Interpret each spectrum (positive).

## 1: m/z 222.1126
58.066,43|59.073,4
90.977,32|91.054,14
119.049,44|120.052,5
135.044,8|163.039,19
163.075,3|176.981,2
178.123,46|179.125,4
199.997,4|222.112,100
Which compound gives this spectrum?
Ion formula C12H16NO3+; adduct and structure open. Retention 82 s.
Candidates for C12H16NO3 [M]+, with the chance of each: 0.09 C[N+](C)(C)CC(=O)c1ccc(C(=O)O)cc1 (in silico); 0.07 C[N+](C)(C)C(C(=O)O)C(=O)c1ccccc1 (in silico); 0.84 other
Peak assignments: 222.112 precursor; 178.123 C11H16NO+ (CO2 lost); 163.075 C10H11O2+ (C2H5NO lost); 163.039 C9H7O3+ (C3H9N lost); 135.044 C8H7O2+ (C4H9NO lost); 119.049 C8H7O+; 91.054 C7H7+; 58.066 C3H8N+

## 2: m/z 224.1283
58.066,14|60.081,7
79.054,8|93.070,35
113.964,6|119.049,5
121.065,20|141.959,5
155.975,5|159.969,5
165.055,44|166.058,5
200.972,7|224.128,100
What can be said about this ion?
Ion formula C12H18NO3+; adduct and structure open. Retention 117 s.
Peak assignments: 224.128 precursor; 165.055 C9H9O3+ (C3H9N lost); 121.065 C8H9O+; 119.049 C8H7O+; 93.070 C7H9+; 79.054 C6H7+; 60.081 C3H10N+; 58.066 C3H8N+

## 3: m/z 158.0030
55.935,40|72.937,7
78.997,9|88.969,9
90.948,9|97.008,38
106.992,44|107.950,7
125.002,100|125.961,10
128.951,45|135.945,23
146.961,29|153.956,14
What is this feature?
No confident match or formula. Retention 119 s.

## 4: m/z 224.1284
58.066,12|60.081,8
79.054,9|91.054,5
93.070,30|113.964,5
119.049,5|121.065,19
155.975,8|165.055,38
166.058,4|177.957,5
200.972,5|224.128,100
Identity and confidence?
Ion formula C12H18NO3+; adduct and structure open. Retention 103 s.
Peak assignments: 224.128 precursor; 165.055 C9H9O3+ (C3H9N lost); 121.065 C8H9O+; 119.049 C8H7O+; 93.070 C7H9+; 91.054 C7H7+; 79.054 C6H7+; 60.081 C3H10N+; 58.066 C3H8N+

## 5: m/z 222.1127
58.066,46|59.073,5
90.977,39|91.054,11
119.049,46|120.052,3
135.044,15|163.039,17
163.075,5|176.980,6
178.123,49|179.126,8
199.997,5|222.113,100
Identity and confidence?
Ion formula C12H16NO3+; adduct and structure open. Retention 107 s.
Candidates for C12H16NO3 [M]+, with the chance of each: 0.09 C[N+](C)(C)CC(=O)c1ccc(C(=O)O)cc1 (in silico); 0.07 C[N+](C)(C)C(C(=O)O)C(=O)c1ccccc1 (in silico); 0.84 other
Peak assignments: 222.113 precursor; 178.123 C11H16NO+ (CO2 lost); 163.075 C10H11O2+ (C2H5NO lost); 163.039 C9H7O3+ (C3H9N lost); 135.044 C8H7O2+ (C4H9NO lost); 119.049 C8H7O+; 91.054 C7H7+; 58.066 C3H8N+

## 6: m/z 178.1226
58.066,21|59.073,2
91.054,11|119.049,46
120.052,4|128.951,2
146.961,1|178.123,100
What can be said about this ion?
Ion formula C11H16NO+; adduct and structure open. Class: Benzene and substituted derivatives. Retention 116 s.
Candidates for C11H16NO [M]+, with the chance of each: 0.34 (3-formylphenyl)methyl-trimethylazanium, C[N+](C)(C)Cc1cccc(C=O)c1; 0.27 (2-formylphenyl)methyl-trimethylazanium, C[N+](C)(C)Cc1ccccc1C=O; 0.16 trimethyl(phenacyl)azanium, C[N+](C)(C)CC(=O)c1ccccc1; 0.04 (4-formylphenyl)methyl-trimethylazanium, C[N+](C)(C)Cc1ccc(C=O)cc1; 0.19 other
Peak assignments: 178.123 precursor; 119.049 C8H7O+ (C3H9N lost); 91.054 C7H7+ (C4H9NO lost); 58.066 C3H8N+

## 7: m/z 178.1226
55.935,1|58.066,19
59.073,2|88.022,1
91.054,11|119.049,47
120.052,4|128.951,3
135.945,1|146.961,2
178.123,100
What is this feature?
Ion formula C11H16NO+; adduct and structure open. Class: Benzene and substituted derivatives. Retention 75 s.
Candidates for C11H16NO [M]+, with the chance of each: 0.18 (3-formylphenyl)methyl-trimethylazanium, C[N+](C)(C)Cc1cccc(C=O)c1; 0.18 (2-formylphenyl)methyl-trimethylazanium, C[N+](C)(C)Cc1ccccc1C=O; 0.16 trimethyl(phenacyl)azanium, C[N+](C)(C)CC(=O)c1ccccc1; 0.04 (4-formylphenyl)methyl-trimethylazanium, C[N+](C)(C)Cc1ccc(C=O)cc1; 0.44 other
Peak assignments: 178.123 precursor; 119.049 C8H7O+ (C3H9N lost); 91.054 C7H7+ (C4H9NO lost); 58.066 C3H8N+

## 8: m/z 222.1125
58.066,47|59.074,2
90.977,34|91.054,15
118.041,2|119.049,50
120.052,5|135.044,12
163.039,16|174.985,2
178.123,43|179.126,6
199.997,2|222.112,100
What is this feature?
Ion formula C12H16NO3+; adduct and structure open. Retention 71 s.
Candidates for C12H16NO3 [M]+, with the chance of each: 0.09 C[N+](C)(C)CC(=O)c1ccc(C(=O)O)cc1 (in silico); 0.07 C[N+](C)(C)C(C(=O)O)C(=O)c1ccccc1 (in silico); 0.84 other
Peak assignments: 222.112 precursor; 178.123 C11H16NO+ (CO2 lost); 163.039 C9H7O3+ (C3H9N lost); 135.044 C8H7O2+ (C4H9NO lost); 119.049 C8H7O+; 91.054 C7H7+; 58.066 C3H8N+

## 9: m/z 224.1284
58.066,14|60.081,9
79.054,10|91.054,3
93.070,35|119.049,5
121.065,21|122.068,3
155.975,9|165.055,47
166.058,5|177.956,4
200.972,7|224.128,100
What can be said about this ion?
Ion formula C12H18NO3+; adduct and structure open. Retention 92 s.
Peak assignments: 224.128 precursor; 165.055 C9H9O3+ (C3H9N lost); 121.065 C8H9O+; 119.049 C8H7O+; 93.070 C7H9+; 91.054 C7H7+; 79.054 C6H7+; 60.081 C3H10N+; 58.066 C3H8N+

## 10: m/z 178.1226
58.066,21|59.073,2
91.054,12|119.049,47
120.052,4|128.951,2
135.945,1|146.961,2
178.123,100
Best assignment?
Ion formula C11H16NO+; adduct and structure open. Class: Benzene and substituted derivatives. Retention 85 s.
Candidates for C11H16NO [M]+, with the chance of each: 0.18 (3-formylphenyl)methyl-trimethylazanium, C[N+](C)(C)Cc1cccc(C=O)c1; 0.18 (2-formylphenyl)methyl-trimethylazanium, C[N+](C)(C)Cc1ccccc1C=O; 0.16 trimethyl(phenacyl)azanium, C[N+](C)(C)CC(=O)c1ccccc1; 0.04 (4-formylphenyl)methyl-trimethylazanium, C[N+](C)(C)Cc1ccc(C=O)cc1; 0.44 other
Peak assignments: 178.123 precursor; 119.049 C8H7O+ (C3H9N lost); 91.054 C7H7+ (C4H9NO lost); 58.066 C3H8N+

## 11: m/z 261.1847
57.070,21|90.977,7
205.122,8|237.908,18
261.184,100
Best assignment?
Ion formula C17H25O2+; adduct and structure open. Retention 80 s.
Peak assignments: 261.184 precursor; 205.122 C13H17O2+ (C4H8 lost); 57.070 C4H9+

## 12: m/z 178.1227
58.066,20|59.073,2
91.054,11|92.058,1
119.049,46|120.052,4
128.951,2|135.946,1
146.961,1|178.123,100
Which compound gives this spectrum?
Ion formula C11H16NO+; adduct and structure open. Class: Benzene and substituted derivatives. Retention 95 s.
Candidates for C11H16NO [M]+, with the chance of each: 0.34 (3-formylphenyl)methyl-trimethylazanium, C[N+](C)(C)Cc1cccc(C=O)c1; 0.27 (2-formylphenyl)methyl-trimethylazanium, C[N+](C)(C)Cc1ccccc1C=O; 0.16 trimethyl(phenacyl)azanium, C[N+](C)(C)CC(=O)c1ccccc1; 0.04 (4-formylphenyl)methyl-trimethylazanium, C[N+](C)(C)Cc1ccc(C=O)cc1; 0.19 other
Peak assignments: 178.123 precursor; 119.049 C8H7O+ (C3H9N lost); 91.054 C7H7+ (C4H9NO lost); 58.066 C3H8N+

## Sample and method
Acquired on: Q Exactive
Study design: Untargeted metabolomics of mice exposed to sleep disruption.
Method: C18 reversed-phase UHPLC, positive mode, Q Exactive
Run type: blank
Title: ONR MouseStudy
Repository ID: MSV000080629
